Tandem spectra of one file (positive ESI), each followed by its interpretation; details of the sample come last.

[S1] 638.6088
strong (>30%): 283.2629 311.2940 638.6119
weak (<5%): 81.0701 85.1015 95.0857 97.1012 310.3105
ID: Composition C40H80NO4+; not identified further. (p = 0.95). Retention 7.0 min.
Annotated peaks: m/z 283.2629 C18H35O2+ | m/z 310.3105 C20H40NO+ | m/z 311.2940 C20H39O2+ | m/z 638.6119 precursor

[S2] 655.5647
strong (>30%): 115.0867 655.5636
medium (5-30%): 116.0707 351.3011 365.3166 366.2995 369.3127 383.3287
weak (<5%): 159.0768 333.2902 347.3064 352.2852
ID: C38H75N2O6+; most likely C38H74N2O6 as [M+H]+. No structure assigned. Likely class: Carboxylic acids and derivatives. (p = 0.98). Retention 7.0 min.
Annotated peaks: m/z 115.0867 C5H11N2O+ | m/z 116.0707 C5H10NO2+ | m/z 351.3011 C21H39N2O2+ | m/z 365.3166 C22H41N2O2+ | m/z 366.2995 C22H40NO3+ | m/z 369.3127 C21H41N2O3+ | m/z 383.3287 C22H43N2O3+ | m/z 655.5636 precursor
Chance of each structure for C38H74N2O6 [M+H]+: CC(C)CCCCCCCCCCCC(CC(=O)NC(CCCN)C(=O)O)OC(=O)CC(O)CCCCCCCCCCC(C)C (in silico) (0.09) | CC(C)CCCCCCCCCCCC(O)CC(=O)NC(CCCNC(=O)CC(O)CCCCCCCCCCC(C)C)C(=O)O (in silico) (0.03) | none of these (0.88)

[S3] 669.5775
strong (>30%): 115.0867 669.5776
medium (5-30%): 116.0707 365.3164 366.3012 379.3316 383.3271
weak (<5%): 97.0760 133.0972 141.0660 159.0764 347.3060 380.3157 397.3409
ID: C39H77N2O6+; most likely C39H76N2O6 as [M+H]+. No structure assigned. (p = 0.99). Retention 6.8 min.
Annotated peaks: m/z 115.0867 C5H11N2O+ | m/z 116.0707 C5H10NO2+ | m/z 347.3060 C22H39N2O+ | m/z 365.3164 C22H41N2O2+ | m/z 366.3012 C22H40NO3+ | m/z 379.3316 C23H43N2O2+ | m/z 383.3271 C22H43N2O3+ | m/z 397.3409 C23H45N2O3+ | m/z 669.5776 precursor
Chance of each structure for C39H76N2O6 [M+H]+: CCCCCCCCCCCCCCCC(CC(=O)NC(CCCN)C(=O)O)OC(=O)CC(O)CCCCCCCCCCCCC (in silico) (0.06) | CC(C)CCCCCCCCCCCC(O)CC(=O)OC(CCCCCCCCCCCC(C)C)CC(=O)NC(CCCN)C(=O)O (in silico) (0.04) | none of these (0.90)

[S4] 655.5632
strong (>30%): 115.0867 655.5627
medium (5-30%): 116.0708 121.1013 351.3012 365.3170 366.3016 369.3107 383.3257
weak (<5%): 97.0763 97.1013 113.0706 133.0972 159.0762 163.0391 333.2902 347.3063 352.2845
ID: C38H75N2O6+; most likely C38H74N2O6 as [M+H]+. No structure assigned. (p = 0.98). Retention 6.9 min.
Annotated peaks: m/z 115.0867 C5H11N2O+ | m/z 116.0708 C5H10NO2+ | m/z 121.1013 C9H13+ | m/z 351.3012 C21H39N2O2+ | m/z 352.2845 C21H38NO3+ | m/z 365.3170 C22H41N2O2+ | m/z 366.3016 C22H40NO3+ | m/z 369.3107 C21H41N2O3+ | m/z 383.3257 C22H43N2O3+ | m/z 655.5627 precursor
Chance of each structure for C38H74N2O6 [M+H]+: CC(C)CCCCCCCCCCCC(CC(=O)NC(CCCN)C(=O)O)OC(=O)CC(O)CCCCCCCCCCC(C)C (in silico) (0.09) | CC(C)CCCCCCCCCCCC(O)CC(=O)NC(CCCNC(=O)CC(O)CCCCCCCCCCC(C)C)C(=O)O (in silico) (0.03) | none of these (0.88)

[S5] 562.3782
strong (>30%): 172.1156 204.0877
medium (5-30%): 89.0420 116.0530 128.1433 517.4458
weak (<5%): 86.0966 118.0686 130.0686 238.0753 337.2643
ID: No confident match or formula. Retention 6.9 min.

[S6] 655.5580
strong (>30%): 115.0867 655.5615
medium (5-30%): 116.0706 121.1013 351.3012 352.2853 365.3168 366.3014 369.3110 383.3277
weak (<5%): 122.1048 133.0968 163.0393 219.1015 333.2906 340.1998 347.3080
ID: C38H75N2O6+; most likely C38H74N2O6 as [M+H]+. No structure assigned. (p = 0.97). Retention 6.8 min.
Annotated peaks: m/z 115.0867 C5H11N2O+ | m/z 116.0706 C5H10NO2+ | m/z 121.1013 C9H13+ | m/z 347.3080 C22H39N2O+ | m/z 351.3012 C21H39N2O2+ | m/z 352.2853 C21H38NO3+ | m/z 365.3168 C22H41N2O2+ | m/z 366.3014 C22H40NO3+ | m/z 369.3110 C21H41N2O3+ | m/z 383.3277 C22H43N2O3+ | m/z 655.5615 precursor
Chance of each structure for C38H74N2O6 [M+H]+: CC(C)CCCCCCCCCCCC(CC(=O)NC(CCCN)C(=O)O)OC(=O)CC(O)CCCCCCCCCCC(C)C (in silico) (0.09) | CC(C)CCCCCCCCCCCC(O)CC(=O)NC(CCCNC(=O)CC(O)CCCCCCCCCCC(C)C)C(=O)O (in silico) (0.03) | none of these (0.88)

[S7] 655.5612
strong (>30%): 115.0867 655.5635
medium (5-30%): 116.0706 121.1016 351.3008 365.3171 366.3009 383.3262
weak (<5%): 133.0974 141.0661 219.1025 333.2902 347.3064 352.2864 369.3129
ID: C38H75N2O6+; most likely C38H74N2O6 as [M+H]+. No structure assigned. Likely class: Carboxylic acids and derivatives. (p = 0.98). Retention 6.9 min.
Annotated peaks: m/z 115.0867 C5H11N2O+ | m/z 116.0706 C5H10NO2+ | m/z 121.1016 C9H13+ | m/z 133.0974 C5H13N2O2+ | m/z 351.3008 C21H39N2O2+ | m/z 352.2864 C21H38NO3+ | m/z 365.3171 C22H41N2O2+ | m/z 366.3009 C22H40NO3+ | m/z 369.3129 C21H41N2O3+ | m/z 383.3262 C22H43N2O3+ | m/z 655.5635 precursor
Chance of each structure for C38H74N2O6 [M+H]+: CC(C)CCCCCCCCCCCC(CC(=O)NC(CCCN)C(=O)O)OC(=O)CC(O)CCCCCCCCCCC(C)C (in silico) (0.09) | CC(C)CCCCCCCCCCCC(O)CC(=O)NC(CCCNC(=O)CC(O)CCCCCCCCCCC(C)C)C(=O)O (in silico) (0.03) | none of these (0.88)

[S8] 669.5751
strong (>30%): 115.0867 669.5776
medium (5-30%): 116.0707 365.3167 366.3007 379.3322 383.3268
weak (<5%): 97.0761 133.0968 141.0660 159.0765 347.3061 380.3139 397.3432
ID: C39H77N2O6+; most likely C39H76N2O6 as [M+H]+. No structure assigned. Likely class: Carboxylic acids and derivatives. (p = 0.99). Retention 6.8 min.
Annotated peaks: m/z 115.0867 C5H11N2O+ | m/z 116.0707 C5H10NO2+ | m/z 365.3167 C22H41N2O2+ | m/z 366.3007 C22H40NO3+ | m/z 379.3322 C23H43N2O2+ | m/z 383.3268 C22H43N2O3+ | m/z 397.3432 C23H45N2O3+ | m/z 669.5776 precursor
Chance of each structure for C39H76N2O6 [M+H]+: CCCCCCCCCCCCCCCC(CC(=O)NC(CCCN)C(=O)O)OC(=O)CC(O)CCCCCCCCCCCCC (in silico) (0.06) | CC(C)CCCCCCCCCCCC(O)CC(=O)OC(CCCCCCCCCCCC(C)C)CC(=O)NC(CCCN)C(=O)O (in silico) (0.04) | none of these (0.90)

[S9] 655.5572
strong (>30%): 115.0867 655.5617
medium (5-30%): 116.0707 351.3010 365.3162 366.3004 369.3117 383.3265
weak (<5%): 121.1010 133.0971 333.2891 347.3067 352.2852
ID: C38H75N2O6+; most likely C38H74N2O6 as [M+H]+. No structure assigned. (p = 0.98). Retention 6.7 min.
Annotated peaks: m/z 115.0867 C5H11N2O+ | m/z 116.0707 C5H10NO2+ | m/z 121.1010 C9H13+ | m/z 351.3010 C21H39N2O2+ | m/z 352.2852 C21H38NO3+ | m/z 365.3162 C22H41N2O2+ | m/z 366.3004 C22H40NO3+ | m/z 369.3117 C21H41N2O3+ | m/z 383.3265 C22H43N2O3+ | m/z 655.5617 precursor
Chance of each structure for C38H74N2O6 [M+H]+: CC(C)CCCCCCCCCCCC(CC(=O)NC(CCCN)C(=O)O)OC(=O)CC(O)CCCCCCCCCCC(C)C (in silico) (0.09) | CC(C)CCCCCCCCCCCC(O)CC(=O)NC(CCCNC(=O)CC(O)CCCCCCCCCCC(C)C)C(=O)O (in silico) (0.03) | none of these (0.88)

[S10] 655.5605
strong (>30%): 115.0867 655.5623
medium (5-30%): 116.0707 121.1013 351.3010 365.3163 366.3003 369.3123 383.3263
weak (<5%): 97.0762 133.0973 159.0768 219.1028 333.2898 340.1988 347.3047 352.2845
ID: C38H75N2O6+; most likely C38H74N2O6 as [M+H]+. No structure assigned. (p = 0.98). Retention 6.8 min.
Annotated peaks: m/z 115.0867 C5H11N2O+ | m/z 116.0707 C5H10NO2+ | m/z 121.1013 C9H13+ | m/z 347.3047 C22H39N2O+ | m/z 351.3010 C21H39N2O2+ | m/z 352.2845 C21H38NO3+ | m/z 365.3163 C22H41N2O2+ | m/z 366.3003 C22H40NO3+ | m/z 369.3123 C21H41N2O3+ | m/z 383.3263 C22H43N2O3+ | m/z 655.5623 precursor
Chance of each structure for C38H74N2O6 [M+H]+: CC(C)CCCCCCCCCCCC(CC(=O)NC(CCCN)C(=O)O)OC(=O)CC(O)CCCCCCCCCCC(C)C (in silico) (0.09) | CC(C)CCCCCCCCCCCC(O)CC(=O)NC(CCCNC(=O)CC(O)CCCCCCCCCCC(C)C)C(=O)O (in silico) (0.03) | none of these (0.88)

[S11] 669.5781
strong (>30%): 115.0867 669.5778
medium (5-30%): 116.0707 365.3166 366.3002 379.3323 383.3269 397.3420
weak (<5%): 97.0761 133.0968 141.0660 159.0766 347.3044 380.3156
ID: C39H77N2O6+; most likely C39H76N2O6 as [M+H]+. No structure assigned. Likely class: Carboxylic acids and derivatives. (p = 0.99). Retention 7.0 min.
Annotated peaks: m/z 115.0867 C5H11N2O+ | m/z 116.0707 C5H10NO2+ | m/z 365.3166 C22H41N2O2+ | m/z 366.3002 C22H40NO3+ | m/z 379.3323 C23H43N2O2+ | m/z 383.3269 C22H43N2O3+ | m/z 397.3420 C23H45N2O3+ | m/z 669.5778 precursor
Chance of each structure for C39H76N2O6 [M+H]+: CCCCCCCCCCCCCCCC(CC(=O)NC(CCCN)C(=O)O)OC(=O)CC(O)CCCCCCCCCCCCC (in silico) (0.06) | CC(C)CCCCCCCCCCCC(O)CC(=O)OC(CCCCCCCCCCCC(C)C)CC(=O)NC(CCCN)C(=O)O (in silico) (0.04) | none of these (0.90)

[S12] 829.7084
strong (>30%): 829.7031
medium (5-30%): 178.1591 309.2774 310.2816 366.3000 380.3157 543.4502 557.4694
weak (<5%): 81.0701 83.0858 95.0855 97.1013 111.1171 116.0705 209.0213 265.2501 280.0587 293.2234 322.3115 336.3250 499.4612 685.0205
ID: Unknown. Retention 6.7 min.

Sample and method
Mass spectrometer: Q-Exactive
Study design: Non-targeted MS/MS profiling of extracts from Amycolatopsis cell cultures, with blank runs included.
Method: Q-Exactive LC-MS/MS
Run type: blank
Title: Amycolatopsis Extracts
Accession: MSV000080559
